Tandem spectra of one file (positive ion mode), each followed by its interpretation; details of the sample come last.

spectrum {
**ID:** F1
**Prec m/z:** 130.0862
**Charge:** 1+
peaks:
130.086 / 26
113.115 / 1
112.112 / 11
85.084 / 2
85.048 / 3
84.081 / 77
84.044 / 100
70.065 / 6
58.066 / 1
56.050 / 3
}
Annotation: The ion is C6H12NO2+. Confidence 1.00. Retention 0.2 min.
Fragment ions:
  70.065: C4H8N+
  84.044: C4H6NO+
  84.081: C5H10N+
  130.086: C6H12NO2+ (precursor)

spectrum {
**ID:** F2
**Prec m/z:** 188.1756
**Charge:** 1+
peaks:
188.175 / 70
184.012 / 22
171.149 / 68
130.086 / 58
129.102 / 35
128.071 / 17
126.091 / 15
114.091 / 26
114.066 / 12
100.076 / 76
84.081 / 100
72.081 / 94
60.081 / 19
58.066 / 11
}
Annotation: Putatively N1-Acetylspermidine (C9H21N3O, [M+H]+): CC(=O)NCCCNCCCCN. Retention 0.2 min.
Fragment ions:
  58.066: C3H8N+
  60.081: C3H10N+
  72.081: C4H10N+ from *CCCCN
  84.081: C5H10N+
  100.076: C5H10NO+ from *CCCNC(C)=O
  114.091: C6H12NO+
  129.102: C6H13N2O+ from *CNCCCNC(C)=O
  171.149: C9H19N2O+
  188.175: C9H22N3O+ (precursor)

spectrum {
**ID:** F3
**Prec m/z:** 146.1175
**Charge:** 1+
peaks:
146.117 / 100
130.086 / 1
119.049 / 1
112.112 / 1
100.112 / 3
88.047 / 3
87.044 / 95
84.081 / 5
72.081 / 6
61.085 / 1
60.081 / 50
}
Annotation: The ion is C7H16NO2+. Confidence 1.00. Retention 0.3 min.
Fragment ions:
  60.081: C3H10N+
  72.081: C4H10N+
  84.081: C5H10N+
  87.044: C4H7O2+
  146.117: C7H16NO2+ (precursor)

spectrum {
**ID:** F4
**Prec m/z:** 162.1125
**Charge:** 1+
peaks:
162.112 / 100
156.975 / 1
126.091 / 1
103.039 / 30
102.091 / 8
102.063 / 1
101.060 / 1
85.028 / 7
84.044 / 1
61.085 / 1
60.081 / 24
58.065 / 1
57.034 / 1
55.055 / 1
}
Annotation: The ion is C7H16NO3+. Confidence 1.00. Retention 0.3 min.
Fragment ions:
  60.081: C3H10N+
  85.028: C4H5O2+
  101.060: C5H9O2+
  102.091: C5H12NO+
  103.039: C4H7O3+
  162.112: C7H16NO3+ (precursor)

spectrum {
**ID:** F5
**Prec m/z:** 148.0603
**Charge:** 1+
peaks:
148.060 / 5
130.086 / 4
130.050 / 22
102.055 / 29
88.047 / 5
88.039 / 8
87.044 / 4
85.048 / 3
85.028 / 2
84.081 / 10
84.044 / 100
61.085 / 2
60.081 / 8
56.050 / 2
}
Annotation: Neutral formula C5H9NO4 ([M+H]+); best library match glutamic acid, SMILES NC(CCC(=O)O)C(=O)O. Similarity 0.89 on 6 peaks. Retention 0.3 min.
Fragment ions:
  56.050: C3H6N+
  84.044: C4H6NO+
  85.028: C4H5O2+
  102.055: C4H8NO2+
  130.050: C5H8NO3+
  148.060: C5H10NO4+ (precursor)

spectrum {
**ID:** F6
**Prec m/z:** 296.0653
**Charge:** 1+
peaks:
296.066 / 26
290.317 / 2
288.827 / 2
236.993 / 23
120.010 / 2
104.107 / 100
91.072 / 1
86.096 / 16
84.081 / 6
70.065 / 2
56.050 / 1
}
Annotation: Best structure, with high confidence: Glycero-3-phosphocholine, C[N+](C)(C)CCOP(=O)([O-])OCC(O)CO (C8H20NO6P, [M+K]+). Likely class: Glycerophospholipids. Confidence 0.95. Retention 0.3 min.
Ranked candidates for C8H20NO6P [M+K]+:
  Glycero-3-phosphocholine, C[N+](C)(C)CCOP(=O)([O-])OCC(O)CO: 0.95
  something else: 0.05
Fragment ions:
  84.081: C5H10N+
  86.096: C5H12N+
  104.107: C5H14NO+ choline
  236.993: C5H11KO6P+ from *CCOP(=O)([O-])OCC(O)CO
  296.066: C8H20KNO6P+ (precursor)

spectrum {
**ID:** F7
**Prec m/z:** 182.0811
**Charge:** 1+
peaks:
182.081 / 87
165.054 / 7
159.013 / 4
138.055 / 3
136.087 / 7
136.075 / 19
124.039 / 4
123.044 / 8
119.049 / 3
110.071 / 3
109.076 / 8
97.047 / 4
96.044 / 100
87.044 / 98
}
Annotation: The ion is C9H12NO3+. Confidence 1.00. Retention 0.3 min.
Ranked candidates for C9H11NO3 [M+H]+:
  4-(4-oxo-1-pyridinyl)butanoic acid, O=C(O)CCCn1ccc(=O)cc1: 0.06
  4-(2-oxo-1-pyridinyl)butanoic acid, O=C(O)CCCn1ccccc1=O: 0.04
  O=C([O-])CCC[n+]1cccc(O)c1 (in silico): 0.04
  something else: 0.86
Fragment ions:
  87.044: C4H7O2+
  96.044: C5H6NO+
  123.044: C7H7O2+
  136.075: C8H10NO+
  165.054: C9H9O3+
  182.081: C9H12NO3+ (precursor)

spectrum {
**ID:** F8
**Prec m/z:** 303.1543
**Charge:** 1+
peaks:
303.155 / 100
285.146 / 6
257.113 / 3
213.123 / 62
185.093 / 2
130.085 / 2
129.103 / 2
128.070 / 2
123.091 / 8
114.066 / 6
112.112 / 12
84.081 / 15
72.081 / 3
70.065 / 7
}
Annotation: Best ion formula, uncertain: C13H23N2O6+. Another ion of the same compound would help confirm this. Confidence 0.75. Retention 0.3 min.
Fragment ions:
  70.065: C4H8N+
  72.081: C4H10N+
  84.081: C5H10N+
  112.112: C7H14N+
  123.091: C7H11N2+
  213.123: C10H17N2O3+
  257.113: C11H17N2O5+
  303.155: C13H23N2O6+ (precursor)

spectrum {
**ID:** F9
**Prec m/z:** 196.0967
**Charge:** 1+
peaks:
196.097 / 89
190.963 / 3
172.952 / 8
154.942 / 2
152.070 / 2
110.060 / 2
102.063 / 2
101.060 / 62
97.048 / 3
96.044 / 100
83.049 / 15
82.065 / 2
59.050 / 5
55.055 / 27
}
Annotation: The ion is C10H14NO3+. Confidence 0.99. Retention 0.3 min.
Ranked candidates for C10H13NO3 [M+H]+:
  5-(4-oxo-1-pyridinyl)pentanoic acid, O=C(O)CCCCn1ccc(=O)cc1: 0.14
  O=C([O-])CCCC[n+]1cccc(O)c1 (in silico): 0.03
  something else: 0.83
Fragment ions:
  55.055: C4H7+
  59.050: C3H7O+
  83.049: C5H7O+
  96.044: C5H6NO+
  101.060: C5H9O2+
  196.097: C10H14NO3+ (precursor)

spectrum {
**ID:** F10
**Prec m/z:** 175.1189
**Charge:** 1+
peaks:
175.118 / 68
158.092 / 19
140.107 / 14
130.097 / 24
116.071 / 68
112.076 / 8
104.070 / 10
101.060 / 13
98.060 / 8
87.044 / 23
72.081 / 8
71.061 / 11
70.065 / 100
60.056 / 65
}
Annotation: Tentative: Arginine (C6H14N4O2, [M+H]+), N(CCCC(N)C(=O)O)C(=N)N, or a close isomer. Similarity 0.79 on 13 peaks. Retention 0.3 min.
Fragment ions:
  70.065: C4H8N+
  72.081: C4H10N+
  98.060: C5H8NO+
  116.071: C5H10NO2+
  130.097: C5H12N3O+
  158.092: C6H12N3O2+
  175.118: C6H15N4O2+ (precursor)

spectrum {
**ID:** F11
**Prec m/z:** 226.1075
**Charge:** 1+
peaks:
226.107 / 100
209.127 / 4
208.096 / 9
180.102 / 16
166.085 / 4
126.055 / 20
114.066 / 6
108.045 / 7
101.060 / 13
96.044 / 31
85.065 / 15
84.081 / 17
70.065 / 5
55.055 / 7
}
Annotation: The ion is C11H16NO4+. Confidence 0.96. Retention 0.3 min.
Fragment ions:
  55.055: C4H7+
  70.065: C4H8N+
  84.081: C5H10N+
  85.065: C5H9O+
  96.044: C5H6NO+
  101.060: C5H9O2+
  108.045: C6H6NO+
  126.055: C6H8NO2+
  166.085: C9H12NO2+
  180.102: C10H14NO2+
  208.096: C11H14NO3+
  226.107: C11H16NO4+ (precursor)

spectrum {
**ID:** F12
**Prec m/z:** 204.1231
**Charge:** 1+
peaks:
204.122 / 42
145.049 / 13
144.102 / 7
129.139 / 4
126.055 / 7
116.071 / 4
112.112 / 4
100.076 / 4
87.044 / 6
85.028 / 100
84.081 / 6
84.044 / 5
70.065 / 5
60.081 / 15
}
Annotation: The ion is C9H18NO4+. Confidence 1.00. Retention 0.3 min.
Fragment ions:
  60.081: C3H10N+
  70.065: C4H8N+
  84.044: C4H6NO+
  84.081: C5H10N+
  85.028: C4H5O2+
  87.044: C4H7O2+
  100.076: C5H10NO+
  112.112: C7H14N+
  126.055: C6H8NO2+
  144.102: C7H14NO2+
  145.049: C6H9O4+
  204.122: C9H18NO4+ (precursor)

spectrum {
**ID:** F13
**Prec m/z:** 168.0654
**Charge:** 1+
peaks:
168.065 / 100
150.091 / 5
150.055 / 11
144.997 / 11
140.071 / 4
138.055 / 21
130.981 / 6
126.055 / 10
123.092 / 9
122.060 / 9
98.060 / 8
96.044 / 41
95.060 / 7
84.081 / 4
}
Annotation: The ion is C8H10NO3+. Confidence 1.00. Retention 0.4 min.
Fragment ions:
  84.081: C5H10N+
  96.044: C5H6NO+
  98.060: C5H8NO+
  122.060: C7H8NO+
  126.055: C6H8NO2+
  138.055: C7H8NO2+
  140.071: C7H10NO2+
  150.055: C8H8NO2+
  168.065: C8H10NO3+ (precursor)

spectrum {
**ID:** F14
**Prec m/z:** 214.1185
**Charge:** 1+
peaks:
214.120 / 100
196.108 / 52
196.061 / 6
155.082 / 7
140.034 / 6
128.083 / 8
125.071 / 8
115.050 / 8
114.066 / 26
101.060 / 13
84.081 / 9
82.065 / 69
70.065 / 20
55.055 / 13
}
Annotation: The ion is C9H16N3O3+. Confidence 0.99. Retention 0.4 min.
Fragment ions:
  55.055: C4H7+
  70.065: C4H8N+
  82.065: C5H8N+
  84.081: C5H10N+
  101.060: C5H9O2+
  114.066: C4H8N3O+
  115.050: C4H7N2O2+
  125.071: C6H9N2O+
  128.083: C5H10N3O+
  140.034: C6H6NO3+
  155.082: C7H11N2O2+
  196.108: C9H14N3O2+
  214.120: C9H16N3O3+ (precursor)

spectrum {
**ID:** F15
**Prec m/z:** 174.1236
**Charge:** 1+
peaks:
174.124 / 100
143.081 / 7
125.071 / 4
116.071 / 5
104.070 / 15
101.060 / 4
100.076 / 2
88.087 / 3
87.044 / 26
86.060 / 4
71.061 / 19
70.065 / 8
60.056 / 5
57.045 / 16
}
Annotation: C7H16N3O2+; most likely C7H15N3O2 as [M+H]+. No structure assigned. Confidence 0.93. Retention 0.4 min.
Ranked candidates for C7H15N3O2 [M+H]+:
  CN=C(NC)NCCCC(=O)O (in silico): 0.21
  something else: 0.79
Fragment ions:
  57.045: C2H5N2+
  70.065: C4H8N+
  71.061: C3H7N2+
  86.060: C4H8NO+
  87.044: C4H7O2+
  88.087: C3H10N3+
  100.076: C5H10NO+
  101.060: C5H9O2+
  104.070: C4H10NO2+
  116.071: C5H10NO2+
  125.071: C6H9N2O+
  143.081: C6H11N2O2+
  174.124: C7H16N3O2+ (precursor)

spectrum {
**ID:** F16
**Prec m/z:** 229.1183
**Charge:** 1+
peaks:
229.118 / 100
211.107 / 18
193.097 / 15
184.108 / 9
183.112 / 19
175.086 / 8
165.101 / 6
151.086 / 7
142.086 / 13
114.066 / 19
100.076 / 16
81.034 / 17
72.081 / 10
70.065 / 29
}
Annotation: The ion is C10H17N2O4+. Confidence 0.99. Retention 0.4 min.
Fragment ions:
  70.065: C4H8N+
  72.081: C4H10N+
  81.034: C5H5O+
  100.076: C5H10NO+
  142.086: C7H12NO2+
  151.086: C8H11N2O+
  165.101: C9H13N2O+
  175.086: C10H11N2O+
  183.112: C9H15N2O2+
  193.097: C10H13N2O2+
  211.107: C10H15N2O3+
  229.118: C10H17N2O4+ (precursor)

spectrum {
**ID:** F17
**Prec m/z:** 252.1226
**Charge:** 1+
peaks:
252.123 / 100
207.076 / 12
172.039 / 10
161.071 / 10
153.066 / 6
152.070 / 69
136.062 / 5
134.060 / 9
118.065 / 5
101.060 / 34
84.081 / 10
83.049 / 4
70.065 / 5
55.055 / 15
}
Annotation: The ion is C13H18NO4+. Confidence 0.99. Retention 0.4 min.
Fragment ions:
  55.055: C4H7+
  70.065: C4H8N+
  83.049: C5H7O+
  84.081: C5H10N+
  101.060: C5H9O2+
  118.065: C8H8N+
  134.060: C8H8NO+
  152.070: C8H10NO2+
  172.039: C10H6NO2+
  252.123: C13H18NO4+ (precursor)

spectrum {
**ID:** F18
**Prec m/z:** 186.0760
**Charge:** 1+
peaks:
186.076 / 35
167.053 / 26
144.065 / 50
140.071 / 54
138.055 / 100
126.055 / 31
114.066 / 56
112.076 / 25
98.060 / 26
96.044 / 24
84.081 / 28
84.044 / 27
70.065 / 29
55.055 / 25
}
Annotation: The ion is C8H12NO4+. Confidence 1.00. Retention 0.4 min.
Ranked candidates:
  N-acetylglucosamine, CC(=O)NC1C(O)OC(CO)C(O)C1O as [M+H-2H2O]+: 0.28
  CC(=O)NC1=CC(O)C(CO)OC1O as [M+H-H2O]+: 0.07
  CC(=O)NC1C2OCC(O2)C(O)C1O as [M+H-H2O]+: 0.06
  N-Acetyl-D-Mannosamine, CC(=O)NC(C=O)C(O)C(O)C(O)CO as [M+H-2H2O]+: 0.05
  CC(=O)NC1C(O)OC2COC1C2O as [M+H-H2O]+: 0.03
  something else: 0.51
Fragment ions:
  55.055: C4H7+
  70.065: C4H8N+
  84.044: C4H6NO+
  84.081: C5H10N+
  96.044: C5H6NO+
  98.060: C5H8NO+
  112.076: C6H10NO+
  126.055: C6H8NO2+
  138.055: C7H8NO2+
  140.071: C7H10NO2+
  144.065: C6H10NO3+
  186.076: C8H12NO4+ (precursor)

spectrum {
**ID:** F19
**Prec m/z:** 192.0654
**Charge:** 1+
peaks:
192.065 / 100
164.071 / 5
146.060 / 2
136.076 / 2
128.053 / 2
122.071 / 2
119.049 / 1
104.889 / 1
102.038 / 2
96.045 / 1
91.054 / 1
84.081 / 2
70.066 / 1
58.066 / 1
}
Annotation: The ion is C10H10NO3+. Confidence 0.97. Retention 0.4 min.
Ranked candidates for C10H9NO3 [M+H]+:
  5,6-dihydroxy-3-methyl-1H-quinolin-2-one, Cc1cc2c(O)c(O)ccc2[nH]c1=O: 0.08
  6-hydroxy-7,8-dihydroquinoline-2-carboxylic acid, O=C(O)c1ccc2c(n1)CCC(O)=C2: 0.04
  something else: 0.88
Fragment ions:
  91.054: C7H7+
  96.045: C5H6NO+
  119.049: C8H7O+
  136.076: C8H10NO+
  146.060: C9H8NO+
  164.071: C9H10NO2+
  192.065: C10H10NO3+ (precursor)

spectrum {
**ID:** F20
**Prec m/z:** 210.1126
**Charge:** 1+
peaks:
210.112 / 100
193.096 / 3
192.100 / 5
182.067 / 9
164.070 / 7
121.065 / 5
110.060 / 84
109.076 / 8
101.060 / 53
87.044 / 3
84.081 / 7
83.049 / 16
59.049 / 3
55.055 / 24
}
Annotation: The ion is C11H16NO3+. Confidence 0.99. Retention 0.5 min.
Ranked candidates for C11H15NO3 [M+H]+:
  5-(4-methyl-2-oxo-1-pyridinyl)pentanoic acid, Cc1ccn(CCCCC(=O)O)c(=O)c1: 0.06
  5-(3-methyl-2-oxo-1-pyridinyl)pentanoic acid, Cc1cccn(CCCCC(=O)O)c1=O: 0.04
  something else: 0.90
Fragment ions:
  55.055: C4H7+
  83.049: C5H7O+
  84.081: C5H10N+
  101.060: C5H9O2+
  110.060: C6H8NO+
  121.065: C8H9O+
  164.070: C9H10NO2+
  210.112: C11H16NO3+ (precursor)

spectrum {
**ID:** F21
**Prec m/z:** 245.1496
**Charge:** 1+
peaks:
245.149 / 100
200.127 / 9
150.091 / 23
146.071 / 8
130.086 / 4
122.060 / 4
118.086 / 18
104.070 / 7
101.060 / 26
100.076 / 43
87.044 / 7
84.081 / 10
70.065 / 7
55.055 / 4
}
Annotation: The ion is C11H21N2O4+. Confidence 1.00. Retention 0.5 min.
Fragment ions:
  55.055: C4H7+
  70.065: C4H8N+
  84.081: C5H10N+
  87.044: C4H7O2+
  100.076: C5H10NO+
  101.060: C5H9O2+
  104.070: C4H10NO2+
  118.086: C5H12NO2+
  122.060: C7H8NO+
  130.086: C6H12NO2+
  150.091: C9H12NO+
  200.127: C10H18NO3+
  245.149: C11H21N2O4+ (precursor)

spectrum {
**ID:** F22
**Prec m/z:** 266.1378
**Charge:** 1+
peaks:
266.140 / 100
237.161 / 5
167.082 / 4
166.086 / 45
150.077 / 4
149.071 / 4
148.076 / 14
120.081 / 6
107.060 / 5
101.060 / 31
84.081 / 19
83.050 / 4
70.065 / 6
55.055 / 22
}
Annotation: The ion is C14H20NO4+. Confidence 0.99. Retention 0.5 min.
Fragment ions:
  55.055: C4H7+
  70.065: C4H8N+
  83.050: C5H7O+
  84.081: C5H10N+
  101.060: C5H9O2+
  120.081: C8H10N+
  148.076: C9H10NO+
  150.077: C5H12NO4+
  166.086: C9H12NO2+
  266.140: C14H20NO4+ (precursor)

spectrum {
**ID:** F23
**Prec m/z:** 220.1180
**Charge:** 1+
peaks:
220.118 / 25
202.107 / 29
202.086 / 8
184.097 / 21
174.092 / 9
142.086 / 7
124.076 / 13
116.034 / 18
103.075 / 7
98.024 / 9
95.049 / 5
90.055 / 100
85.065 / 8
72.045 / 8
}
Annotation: pantothenic acid, C9H17NO5, [M+H]+, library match (level 2). SMILES CC(C)(CO)C(O)C(=O)NCCC(=O)O A positional isomer or stereoisomer could give the same spectrum. Retention 0.5 min.
Fragment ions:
  72.045: C3H6NO+
  85.065: C5H9O+
  90.055: C3H8NO2+
  95.049: C6H7O+
  98.024: C4H4NO2+
  103.075: C5H11O2+ from *C(O)C(C)(C)CO
  116.034: C4H6NO3+ from *C(=O)NCCC(=O)O
  124.076: C7H10NO+
  142.086: C7H12NO2+
  184.097: C9H14NO3+
  202.107: C9H16NO4+
  220.118: C9H18NO5+ (precursor)

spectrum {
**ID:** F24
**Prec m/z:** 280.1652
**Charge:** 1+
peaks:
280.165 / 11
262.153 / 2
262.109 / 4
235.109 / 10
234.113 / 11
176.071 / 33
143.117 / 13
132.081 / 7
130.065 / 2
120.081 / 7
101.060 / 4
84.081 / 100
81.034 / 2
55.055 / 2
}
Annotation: The ion is C14H22N3O3+. Confidence 0.98. Retention 0.5 min.
Fragment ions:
  84.081: C5H10N+
  120.081: C8H10N+
  132.081: C9H10N+
  143.117: C7H15N2O+
  176.071: C10H10NO2+
  280.165: C14H22N3O3+ (precursor)

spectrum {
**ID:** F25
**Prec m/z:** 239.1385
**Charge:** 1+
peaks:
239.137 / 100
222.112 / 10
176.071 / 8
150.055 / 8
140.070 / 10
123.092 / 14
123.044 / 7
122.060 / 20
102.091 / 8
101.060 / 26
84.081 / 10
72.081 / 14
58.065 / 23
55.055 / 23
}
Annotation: Not annotated. Retention 0.5 min.

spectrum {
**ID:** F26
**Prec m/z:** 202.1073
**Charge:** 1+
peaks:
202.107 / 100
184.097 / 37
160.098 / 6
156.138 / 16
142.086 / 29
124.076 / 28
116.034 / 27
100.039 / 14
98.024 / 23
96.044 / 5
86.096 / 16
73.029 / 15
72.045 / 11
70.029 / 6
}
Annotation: The ion is C9H16NO4+. Confidence 1.00. Retention 0.5 min.
Fragment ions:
  70.029: C3H4NO+
  72.045: C3H6NO+
  73.029: C3H5O2+
  86.096: C5H12N+
  96.044: C5H6NO+
  98.024: C4H4NO2+
  100.039: C4H6NO2+
  116.034: C4H6NO3+
  124.076: C7H10NO+
  142.086: C7H12NO2+
  160.098: C7H14NO3+
  184.097: C9H14NO3+
  202.107: C9H16NO4+ (precursor)

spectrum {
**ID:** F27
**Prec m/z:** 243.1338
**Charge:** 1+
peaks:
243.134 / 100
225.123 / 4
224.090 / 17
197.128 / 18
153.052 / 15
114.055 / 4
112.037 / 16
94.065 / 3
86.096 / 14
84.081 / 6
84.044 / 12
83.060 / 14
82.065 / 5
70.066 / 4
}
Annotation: The ion is C11H19N2O4+. Confidence 0.99. Retention 0.5 min.
Fragment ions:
  70.066: C4H8N+
  82.065: C5H8N+
  83.060: C4H7N2+
  84.044: C4H6NO+
  84.081: C5H10N+
  86.096: C5H12N+
  94.065: C6H8N+
  114.055: C5H8NO2+
  197.128: C10H17N2O2+
  225.123: C11H17N2O3+
  243.134: C11H19N2O4+ (precursor)

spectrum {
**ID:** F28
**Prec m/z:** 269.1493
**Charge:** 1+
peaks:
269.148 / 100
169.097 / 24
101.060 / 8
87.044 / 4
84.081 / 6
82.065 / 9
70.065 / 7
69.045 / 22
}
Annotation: Best ion formula, uncertain: C13H21N2O4+. Another ion of the same compound would help confirm this. Confidence 0.80. Retention 0.6 min.
Fragment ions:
  69.045: C3H5N2+
  70.065: C4H8N+
  82.065: C5H8N+
  84.081: C5H10N+
  87.044: C4H7O2+
  101.060: C5H9O2+
  169.097: C8H13N2O2+
  269.148: C13H21N2O4+ (precursor)

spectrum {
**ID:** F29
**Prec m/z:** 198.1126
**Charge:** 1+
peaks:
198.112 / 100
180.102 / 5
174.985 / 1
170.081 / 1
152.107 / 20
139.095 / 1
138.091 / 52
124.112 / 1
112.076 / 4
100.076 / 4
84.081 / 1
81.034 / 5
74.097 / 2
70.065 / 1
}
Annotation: The ion is C10H16NO3+. Confidence 1.00. Retention 0.6 min.
Fragment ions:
  81.034: C5H5O+
  100.076: C5H10NO+
  112.076: C6H10NO+
  138.091: C8H12NO+
  152.107: C9H14NO+
  180.102: C10H14NO2+
  198.112: C10H16NO3+ (precursor)

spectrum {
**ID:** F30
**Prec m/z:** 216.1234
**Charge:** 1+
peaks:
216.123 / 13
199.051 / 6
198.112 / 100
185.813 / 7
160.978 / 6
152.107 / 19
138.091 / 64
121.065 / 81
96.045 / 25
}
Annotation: C10H18NO4+; most likely C10H17NO4 as [M+H]+. No structure assigned. Confidence 0.94. Retention 0.6 min.
Fragment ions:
  96.045: C5H6NO+
  121.065: C8H9O+
  138.091: C8H12NO+
  152.107: C9H14NO+
  198.112: C10H16NO3+
  216.123: C10H18NO4+ (precursor)

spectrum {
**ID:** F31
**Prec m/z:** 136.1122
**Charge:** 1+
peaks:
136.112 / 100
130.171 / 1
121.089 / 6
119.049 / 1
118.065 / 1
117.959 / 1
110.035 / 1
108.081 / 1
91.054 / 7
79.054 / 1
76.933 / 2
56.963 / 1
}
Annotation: The ion is C9H14N+. Confidence 1.00. Retention 0.6 min.
Fragment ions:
  79.054: C6H7+
  91.054: C7H7+
  108.081: C7H10N+
  121.089: C8H11N+•
  136.112: C9H14N+ (precursor)

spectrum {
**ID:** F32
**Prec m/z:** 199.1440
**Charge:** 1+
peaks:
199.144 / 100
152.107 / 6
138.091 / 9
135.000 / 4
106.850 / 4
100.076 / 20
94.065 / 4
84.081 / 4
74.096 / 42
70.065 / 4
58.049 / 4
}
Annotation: The ion is C10H19N2O2+. Confidence 0.99. Retention 0.8 min.
Ranked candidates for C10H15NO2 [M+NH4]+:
  Etilefrine, CCNCC(O)c1cccc(O)c1: 0.23
  something else: 0.77
Fragment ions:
  70.065: C4H8N+
  74.096: C4H12N+
  84.081: C5H10N+
  94.065: C6H8N+
  100.076: C5H10NO+
  138.091: C8H12NO+
  152.107: C9H14NO+
  199.144: C10H19N2O2+ (precursor)

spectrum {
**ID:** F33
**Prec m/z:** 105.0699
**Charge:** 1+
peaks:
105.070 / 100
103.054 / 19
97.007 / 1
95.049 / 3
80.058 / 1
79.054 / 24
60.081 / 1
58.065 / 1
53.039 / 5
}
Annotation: The ion is C8H9+. Confidence 1.00. Retention 0.8 min.
Fragment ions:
  53.039: C4H5+
  79.054: C6H7+
  105.070: C8H9+ (precursor)

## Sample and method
Sample origin: Rattus norvegicus
Acquired on: Q Exactive
Preparation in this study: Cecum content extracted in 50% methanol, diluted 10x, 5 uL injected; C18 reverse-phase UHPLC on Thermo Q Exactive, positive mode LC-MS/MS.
This injection: setting: site MI; method: C18 reverse phase, positive mode, Q Exactive; extract: 50% MeOH; material: cecum
Study: CMI - SEED - Cecum Metabolomics
Repository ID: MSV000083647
